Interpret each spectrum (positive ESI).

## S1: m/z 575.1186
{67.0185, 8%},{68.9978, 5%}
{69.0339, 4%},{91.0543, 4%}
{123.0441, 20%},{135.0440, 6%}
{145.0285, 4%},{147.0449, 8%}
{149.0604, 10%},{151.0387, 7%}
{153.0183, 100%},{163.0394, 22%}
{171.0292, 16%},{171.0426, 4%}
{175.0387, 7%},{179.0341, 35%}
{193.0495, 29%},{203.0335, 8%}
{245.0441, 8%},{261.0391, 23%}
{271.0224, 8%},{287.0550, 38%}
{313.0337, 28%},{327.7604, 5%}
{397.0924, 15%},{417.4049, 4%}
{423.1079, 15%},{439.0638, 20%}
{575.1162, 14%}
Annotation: Ion C30H23O12+, likely [M+H]+ of C30H22O12; structure open. (p = 0.99). CE 27.5.
Chance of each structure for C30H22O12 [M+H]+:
  O=C1CC(c2ccc(O)c(O)c2-c2c(O)cc(O)c3c2OC(c2ccc(O)c(O)c2)CC3=O)Oc2cc(O)cc(O)c21 (in silico), p=8%
  O=C1CC(c2ccc(O)c(O)c2-c2c(O)cc3c(c2O)C(=O)CC(c2ccc(O)c(O)c2)O3)Oc2cc(O)cc(O)c21, p=7%
  none of these, p=85%
Peaks:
  67.0185 C4H3O+
  68.9978 C3HO2+
  123.0441 C7H7O2+
  135.0440 C8H7O2+
  145.0285 C9H5O2+
  147.0449 C9H7O2+
  149.0604 C9H9O2+
  151.0387 C8H7O3+
  153.0183 C7H5O4+
  163.0394 C9H7O3+
  171.0292 C7H7O5+
  175.0387 C10H7O3+
  179.0341 C9H7O4+
  193.0495 C10H9O4+
  203.0335 C11H7O4+
  245.0441 C13H9O5+
  261.0391 C13H9O6+
  287.0550 C15H11O6+
  397.0924 C21H17O8+ (loss of C9H6O4)
  423.1079 C23H19O8+ (loss of C7H4O4)
  575.1162 precursor

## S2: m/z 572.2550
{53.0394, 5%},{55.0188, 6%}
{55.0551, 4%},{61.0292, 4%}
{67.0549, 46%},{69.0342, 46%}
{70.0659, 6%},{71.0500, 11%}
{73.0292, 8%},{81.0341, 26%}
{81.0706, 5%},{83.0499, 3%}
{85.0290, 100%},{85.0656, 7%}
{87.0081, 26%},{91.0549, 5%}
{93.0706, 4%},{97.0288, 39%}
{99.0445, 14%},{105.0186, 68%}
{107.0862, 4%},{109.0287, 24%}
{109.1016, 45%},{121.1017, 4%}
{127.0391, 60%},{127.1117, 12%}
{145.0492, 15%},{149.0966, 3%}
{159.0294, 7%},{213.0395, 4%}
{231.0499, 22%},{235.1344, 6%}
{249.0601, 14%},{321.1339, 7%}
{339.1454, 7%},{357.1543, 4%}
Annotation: Ion C23H42NO15+, likely [M+NH4]+ of C23H38O15; structure open. (p = 0.98). CE 27.5.
Peaks:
  53.0394 C4H5+
  55.0188 C3H3O+
  55.0551 C4H7+
  61.0292 C2H5O2+
  67.0549 C5H7+
  69.0342 C4H5O+
  71.0500 C4H7O+
  73.0292 C3H5O2+
  81.0341 C5H5O+
  81.0706 C6H9+
  85.0290 C4H5O2+
  85.0656 C5H9O+
  87.0081 C3H3O3+
  91.0549 C7H7+
  93.0706 C7H9+
  97.0288 C5H5O2+
  99.0445 C5H7O2+
  105.0186 C3H5O4+
  109.0287 C6H5O2+
  109.1016 C8H13+
  127.0391 C6H7O3+
  127.1117 C8H15O+
  145.0492 C6H9O4+
  159.0294 C6H7O5+
  231.0499 C9H11O7+
  249.0601 C9H13O8+

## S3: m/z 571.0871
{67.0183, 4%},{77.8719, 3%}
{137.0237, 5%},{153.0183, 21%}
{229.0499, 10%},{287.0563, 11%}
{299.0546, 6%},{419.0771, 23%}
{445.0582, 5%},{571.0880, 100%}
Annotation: Ion C30H19O12+, likely [M+H]+ of C30H18O12; structure open. (p = 0.98). CE 27.5.
Chance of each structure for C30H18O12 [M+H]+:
  O=c1c(-c2c(-c3ccc(O)c(O)c3)oc3cc(O)cc(O)c3c2=O)c(-c2ccc(O)c(O)c2)oc2cc(O)cc(O)c12, p=30%
  O=c1cc(-c2cc(O)c(O)cc2-c2c(O)cc3oc(-c4ccc(O)c(O)c4)cc(=O)c3c2O)oc2cc(O)cc(O)c12, p=11%
  Dicranolomin, O=c1cc(-c2ccc(O)c(O)c2-c2c(O)cc3oc(-c4ccc(O)c(O)c4)cc(=O)c3c2O)oc2cc(O)cc(O)c12, p=11%
  O=C1c2c(O)cc(O)cc2OC2(c3ccc(O)cc3)Oc3cc(O)c4c(=O)c(O)c(-c5ccc(O)cc5)oc4c3C12O, p=10%
  O=C1c2c(O)cc(O)cc2OC2(c3ccc(O)cc3)Oc3cc4oc(-c5ccc(O)cc5)c(O)c(=O)c4c(O)c3C12O, p=7%
  none of these, p=31%
Peaks:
  67.0183 C4H3O+
  137.0237 C7H5O3+
  153.0183 C7H5O4+
  229.0499 C13H9O4+
  287.0563 C15H11O6+
  419.0771 C23H15O8+ (loss of C7H4O4)
  571.0880 precursor

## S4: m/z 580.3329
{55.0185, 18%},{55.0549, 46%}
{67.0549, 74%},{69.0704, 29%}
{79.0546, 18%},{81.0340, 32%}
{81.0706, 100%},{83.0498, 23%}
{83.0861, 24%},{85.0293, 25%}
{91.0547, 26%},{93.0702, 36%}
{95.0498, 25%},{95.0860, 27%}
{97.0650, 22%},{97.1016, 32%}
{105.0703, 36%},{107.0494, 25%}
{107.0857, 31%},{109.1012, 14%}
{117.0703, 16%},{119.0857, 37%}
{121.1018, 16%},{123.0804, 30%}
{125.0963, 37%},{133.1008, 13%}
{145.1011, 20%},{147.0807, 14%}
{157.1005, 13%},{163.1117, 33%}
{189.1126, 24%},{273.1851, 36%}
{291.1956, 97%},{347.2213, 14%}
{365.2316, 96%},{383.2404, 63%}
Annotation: Ion C27H50NO12+, likely [M+NH4]+ of C27H46O12; structure open. (p = 0.98). CE 27.5.
Peaks:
  55.0185 C3H3O+
  55.0549 C4H7+
  67.0549 C5H7+
  69.0704 C5H9+
  79.0546 C6H7+
  81.0340 C5H5O+
  81.0706 C6H9+
  83.0498 C5H7O+
  83.0861 C6H11+
  85.0293 C4H5O2+
  91.0547 C7H7+
  93.0702 C7H9+
  95.0498 C6H7O+
  95.0860 C7H11+
  97.0650 C6H9O+
  97.1016 C7H13+
  105.0703 C8H9+
  107.0494 C7H7O+
  107.0857 C8H11+
  109.1012 C8H13+
  117.0703 C9H9+
  119.0857 C9H11+
  121.1018 C9H13+
  123.0804 C8H11O+
  125.0963 C8H13O+
  133.1008 C10H13+
  145.1011 C11H13+
  147.0807 C10H11O+
  157.1005 C12H13+
  163.1117 C11H15O+
  189.1126 C9H17O4+
  273.1851 C18H25O2+
  291.1956 C18H27O3+

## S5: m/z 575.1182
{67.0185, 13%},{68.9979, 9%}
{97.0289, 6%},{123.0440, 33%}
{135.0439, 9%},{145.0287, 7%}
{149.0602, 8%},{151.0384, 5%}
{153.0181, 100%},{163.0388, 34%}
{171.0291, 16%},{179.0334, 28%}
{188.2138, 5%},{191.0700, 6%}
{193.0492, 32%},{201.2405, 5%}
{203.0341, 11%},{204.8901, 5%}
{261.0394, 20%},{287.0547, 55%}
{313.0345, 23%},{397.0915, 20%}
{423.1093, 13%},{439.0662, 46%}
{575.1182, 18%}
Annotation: Ion C30H23O12+, likely [M+H]+ of C30H22O12; structure open. (p = 0.99). CE 27.5.
Chance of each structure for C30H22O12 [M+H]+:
  O=C1CC(c2ccc(O)c(O)c2-c2c(O)cc(O)c3c2OC(c2ccc(O)c(O)c2)CC3=O)Oc2cc(O)cc(O)c21 (in silico), p=8%
  O=C1CC(c2ccc(O)c(O)c2-c2c(O)cc3c(c2O)C(=O)CC(c2ccc(O)c(O)c2)O3)Oc2cc(O)cc(O)c21, p=7%
  none of these, p=85%
Peaks:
  67.0185 C4H3O+
  68.9979 C3HO2+
  97.0289 C5H5O2+
  123.0440 C7H7O2+
  135.0439 C8H7O2+
  145.0287 C9H5O2+
  149.0602 C9H9O2+
  151.0384 C8H7O3+
  153.0181 C7H5O4+
  163.0388 C9H7O3+
  171.0291 C7H7O5+
  179.0334 C9H7O4+
  191.0700 C11H11O3+
  193.0492 C10H9O4+
  203.0341 C11H7O4+
  261.0394 C13H9O6+
  287.0547 C15H11O6+
  313.0345 C16H9O7+
  397.0915 C21H17O8+ (loss of C9H6O4)
  423.1093 C23H19O8+ (loss of C7H4O4)
  439.0662 C22H15O10+ (loss of C8H8O2)
  575.1182 precursor

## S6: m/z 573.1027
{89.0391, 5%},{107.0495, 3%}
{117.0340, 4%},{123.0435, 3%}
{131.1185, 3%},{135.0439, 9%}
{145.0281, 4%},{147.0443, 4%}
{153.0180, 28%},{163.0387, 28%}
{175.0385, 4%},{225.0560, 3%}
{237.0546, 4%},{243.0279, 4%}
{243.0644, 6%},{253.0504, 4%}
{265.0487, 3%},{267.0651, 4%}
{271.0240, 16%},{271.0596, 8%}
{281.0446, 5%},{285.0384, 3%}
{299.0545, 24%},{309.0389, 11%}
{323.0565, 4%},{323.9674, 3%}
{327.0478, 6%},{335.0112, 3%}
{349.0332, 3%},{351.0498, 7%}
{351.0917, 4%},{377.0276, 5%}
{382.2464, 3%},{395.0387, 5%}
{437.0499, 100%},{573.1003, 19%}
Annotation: Ion C30H21O12+, likely [M+H]+ of C30H20O12; structure open. (p = 0.98). CE 27.5.
Peaks:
  89.0391 C7H5+
  117.0340 C8H5O+
  135.0439 C8H7O2+
  145.0281 C9H5O2+
  153.0180 C7H5O4+
  163.0387 C9H7O3+
  253.0504 C15H9O4+
  281.0446 C16H9O5+
  323.0565 C18H11O6+
  351.0498 C19H11O7+
  437.0499 C22H13O10+ (loss of C8H8O2)
  573.1003 precursor

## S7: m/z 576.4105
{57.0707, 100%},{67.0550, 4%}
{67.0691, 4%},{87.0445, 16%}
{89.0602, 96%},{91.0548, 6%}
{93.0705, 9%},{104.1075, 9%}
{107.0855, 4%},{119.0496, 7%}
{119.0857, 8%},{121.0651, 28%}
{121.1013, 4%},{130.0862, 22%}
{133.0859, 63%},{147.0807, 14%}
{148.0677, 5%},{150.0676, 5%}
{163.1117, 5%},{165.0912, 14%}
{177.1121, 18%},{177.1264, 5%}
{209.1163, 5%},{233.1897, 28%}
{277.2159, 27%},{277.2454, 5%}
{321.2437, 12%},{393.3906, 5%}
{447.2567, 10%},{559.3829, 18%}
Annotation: The ion is C30H58NO9+. (p = 1.00). CE 27.5.
Peaks:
  57.0707 C4H9+
  67.0550 C5H7+
  87.0445 C4H7O2+
  89.0602 C4H9O2+
  91.0548 C7H7+
  93.0705 C7H9+
  107.0855 C8H11+
  119.0496 C8H7O+
  119.0857 C9H11+
  121.0651 C8H9O+
  121.1013 C9H13+
  133.0859 C6H13O3+
  147.0807 C10H11O+
  163.1117 C11H15O+
  165.0912 C10H13O2+
  177.1121 C8H17O4+
  233.1897 C16H25O+
  277.2159 C18H29O2+

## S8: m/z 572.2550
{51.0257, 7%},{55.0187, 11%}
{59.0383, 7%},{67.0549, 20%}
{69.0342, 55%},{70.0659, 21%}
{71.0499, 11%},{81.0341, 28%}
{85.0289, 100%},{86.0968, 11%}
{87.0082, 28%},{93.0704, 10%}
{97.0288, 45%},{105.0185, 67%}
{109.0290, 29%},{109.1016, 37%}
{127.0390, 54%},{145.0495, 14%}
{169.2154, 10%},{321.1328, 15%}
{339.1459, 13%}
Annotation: The ion is C23H42NO15+. (p = 0.99). CE 27.5.
Peaks:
  55.0187 C3H3O+
  67.0549 C5H7+
  69.0342 C4H5O+
  71.0499 C4H7O+
  81.0341 C5H5O+
  85.0289 C4H5O2+
  87.0082 C3H3O3+
  93.0704 C7H9+
  97.0288 C5H5O2+
  105.0185 C3H5O4+
  109.0290 C6H5O2+
  109.1016 C8H13+
  127.0390 C6H7O3+
  145.0495 C6H9O4+

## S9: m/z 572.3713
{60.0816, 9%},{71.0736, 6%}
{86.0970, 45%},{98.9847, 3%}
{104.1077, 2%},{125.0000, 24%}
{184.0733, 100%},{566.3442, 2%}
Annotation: lysophosphatidylcholine; LPC 22:4; C30H54NO7P; [M+H]+. CE 27.5.
Peaks:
  60.0816 C3H10N+
  86.0970 C5H12N+
  125.0000 C2H6O4P+
  184.0733 C5H15NO4P+

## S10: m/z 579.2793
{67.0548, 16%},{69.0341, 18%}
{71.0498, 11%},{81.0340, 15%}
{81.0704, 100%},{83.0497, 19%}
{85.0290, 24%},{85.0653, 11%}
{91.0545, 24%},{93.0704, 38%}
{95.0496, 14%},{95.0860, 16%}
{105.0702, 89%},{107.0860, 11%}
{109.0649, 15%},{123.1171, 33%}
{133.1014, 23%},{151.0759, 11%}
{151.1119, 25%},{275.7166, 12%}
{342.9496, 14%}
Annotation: The ion is C30H43O11+. (p = 0.94). CE 27.5.
Peaks:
  67.0548 C5H7+
  69.0341 C4H5O+
  71.0498 C4H7O+
  81.0340 C5H5O+
  81.0704 C6H9+
  83.0497 C5H7O+
  85.0290 C4H5O2+
  85.0653 C5H9O+
  91.0545 C7H7+
  93.0704 C7H9+
  95.0496 C6H7O+
  95.0860 C7H11+
  105.0702 C8H9+
  107.0860 C8H11+
  109.0649 C7H9O+
  123.1171 C9H15+
  133.1014 C10H13+
  151.0759 C9H11O2+
  151.1119 C10H15O+

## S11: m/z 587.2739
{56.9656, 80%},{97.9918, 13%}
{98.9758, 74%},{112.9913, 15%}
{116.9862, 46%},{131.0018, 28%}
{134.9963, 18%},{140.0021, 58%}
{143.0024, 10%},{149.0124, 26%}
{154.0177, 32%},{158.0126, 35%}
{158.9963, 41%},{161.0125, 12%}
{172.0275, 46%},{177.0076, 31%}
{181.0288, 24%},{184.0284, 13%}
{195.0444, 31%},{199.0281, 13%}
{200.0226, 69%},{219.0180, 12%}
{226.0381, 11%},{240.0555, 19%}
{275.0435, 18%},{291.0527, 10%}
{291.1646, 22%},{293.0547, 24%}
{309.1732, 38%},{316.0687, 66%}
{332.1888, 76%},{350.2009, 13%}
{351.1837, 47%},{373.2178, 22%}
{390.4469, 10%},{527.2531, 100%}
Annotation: No annotation. CE 27.5.

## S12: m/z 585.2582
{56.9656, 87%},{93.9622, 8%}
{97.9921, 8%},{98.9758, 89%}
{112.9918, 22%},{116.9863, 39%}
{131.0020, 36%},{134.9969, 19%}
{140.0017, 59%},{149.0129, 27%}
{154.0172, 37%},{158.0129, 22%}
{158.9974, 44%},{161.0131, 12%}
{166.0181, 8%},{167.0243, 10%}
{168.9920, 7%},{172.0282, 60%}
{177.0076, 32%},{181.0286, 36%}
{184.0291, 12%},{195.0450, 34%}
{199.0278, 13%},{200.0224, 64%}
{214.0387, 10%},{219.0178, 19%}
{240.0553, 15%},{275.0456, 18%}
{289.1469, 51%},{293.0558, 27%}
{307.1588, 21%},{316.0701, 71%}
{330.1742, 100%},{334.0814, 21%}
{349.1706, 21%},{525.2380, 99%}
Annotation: Unassigned. CE 27.5.

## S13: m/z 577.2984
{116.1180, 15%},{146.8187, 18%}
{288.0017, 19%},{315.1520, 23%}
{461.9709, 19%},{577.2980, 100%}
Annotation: No confident match or formula. CE 27.5.

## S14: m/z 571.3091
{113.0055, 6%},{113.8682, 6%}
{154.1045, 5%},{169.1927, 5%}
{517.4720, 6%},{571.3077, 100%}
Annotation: Not annotated. CE 27.5.

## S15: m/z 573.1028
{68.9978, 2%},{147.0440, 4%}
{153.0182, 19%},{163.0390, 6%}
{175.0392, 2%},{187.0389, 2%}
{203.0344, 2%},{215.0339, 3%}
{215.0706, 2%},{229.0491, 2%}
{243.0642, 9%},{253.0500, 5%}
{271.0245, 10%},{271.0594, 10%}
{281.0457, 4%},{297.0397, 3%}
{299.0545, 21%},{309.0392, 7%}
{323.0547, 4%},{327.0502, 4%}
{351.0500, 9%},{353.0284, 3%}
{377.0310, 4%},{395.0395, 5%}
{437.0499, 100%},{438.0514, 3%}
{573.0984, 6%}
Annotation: Ion C30H21O12+, likely [M+H]+ of C30H20O12; structure open. (p = 0.97). CE 27.5.
Peaks:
  153.0182 C7H5O4+
  163.0390 C9H7O3+
  253.0500 C15H9O4+
  281.0457 C16H9O5+
  309.0392 C17H9O6+
  323.0547 C18H11O6+
  351.0500 C19H11O7+
  395.0395 C20H11O9+ (loss of C10H10O3)
  437.0499 C22H13O10+ (loss of C8H8O2)
  573.0984 precursor

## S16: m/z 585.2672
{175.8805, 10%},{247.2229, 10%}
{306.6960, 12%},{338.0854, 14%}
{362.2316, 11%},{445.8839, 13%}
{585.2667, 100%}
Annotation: Not annotated. CE 27.5.

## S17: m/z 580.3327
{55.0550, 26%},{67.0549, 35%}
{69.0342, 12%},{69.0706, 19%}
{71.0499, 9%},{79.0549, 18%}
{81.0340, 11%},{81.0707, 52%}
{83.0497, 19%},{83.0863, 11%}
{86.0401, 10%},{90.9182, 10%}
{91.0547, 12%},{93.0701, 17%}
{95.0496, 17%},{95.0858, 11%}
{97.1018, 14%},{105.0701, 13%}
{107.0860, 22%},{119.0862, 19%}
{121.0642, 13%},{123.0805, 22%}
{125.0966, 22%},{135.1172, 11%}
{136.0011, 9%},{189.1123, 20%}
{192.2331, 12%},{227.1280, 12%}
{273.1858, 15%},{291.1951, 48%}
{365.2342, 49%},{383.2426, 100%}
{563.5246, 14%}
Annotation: Ion C27H50NO12+, likely [M+NH4]+ of C27H46O12; structure open. (p = 0.96). CE 27.5.
Peaks:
  55.0550 C4H7+
  67.0549 C5H7+
  69.0342 C4H5O+
  69.0706 C5H9+
  71.0499 C4H7O+
  79.0549 C6H7+
  81.0340 C5H5O+
  81.0707 C6H9+
  83.0497 C5H7O+
  83.0863 C6H11+
  91.0547 C7H7+
  93.0701 C7H9+
  95.0496 C6H7O+
  95.0858 C7H11+
  97.1018 C7H13+
  105.0701 C8H9+
  107.0860 C8H11+
  119.0862 C9H11+
  121.0642 C8H9O+
  123.0805 C8H11O+
  125.0966 C8H13O+
  135.1172 C10H15+
  189.1123 C9H17O4+
  227.1280 C12H19O4+
  273.1858 C18H25O2+
  291.1951 C18H27O3+
  383.2426 C21H35O6+ (loss of C6H15NO6)

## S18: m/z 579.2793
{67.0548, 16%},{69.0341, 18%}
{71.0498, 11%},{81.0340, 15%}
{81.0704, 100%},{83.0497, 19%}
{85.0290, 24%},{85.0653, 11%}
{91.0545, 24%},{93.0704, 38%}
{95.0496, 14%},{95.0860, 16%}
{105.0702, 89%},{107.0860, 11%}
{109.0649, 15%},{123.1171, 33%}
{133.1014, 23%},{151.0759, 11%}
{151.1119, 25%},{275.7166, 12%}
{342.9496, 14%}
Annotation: The ion is C30H43O11+. (p = 0.94). CE 27.5.
Peaks:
  67.0548 C5H7+
  69.0341 C4H5O+
  71.0498 C4H7O+
  81.0340 C5H5O+
  81.0704 C6H9+
  83.0497 C5H7O+
  85.0290 C4H5O2+
  85.0653 C5H9O+
  91.0545 C7H7+
  93.0704 C7H9+
  95.0496 C6H7O+
  95.0860 C7H11+
  105.0702 C8H9+
  107.0860 C8H11+
  109.0649 C7H9O+
  123.1171 C9H15+
  133.1014 C10H13+
  151.0759 C9H11O2+
  151.1119 C10H15O+

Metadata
Species named by the depositors: Physcomitrium patens
Acquired on: Q Exactive
Study: Reference metabolome of Physcomitrium patens, several tissues, redundant spectra removed
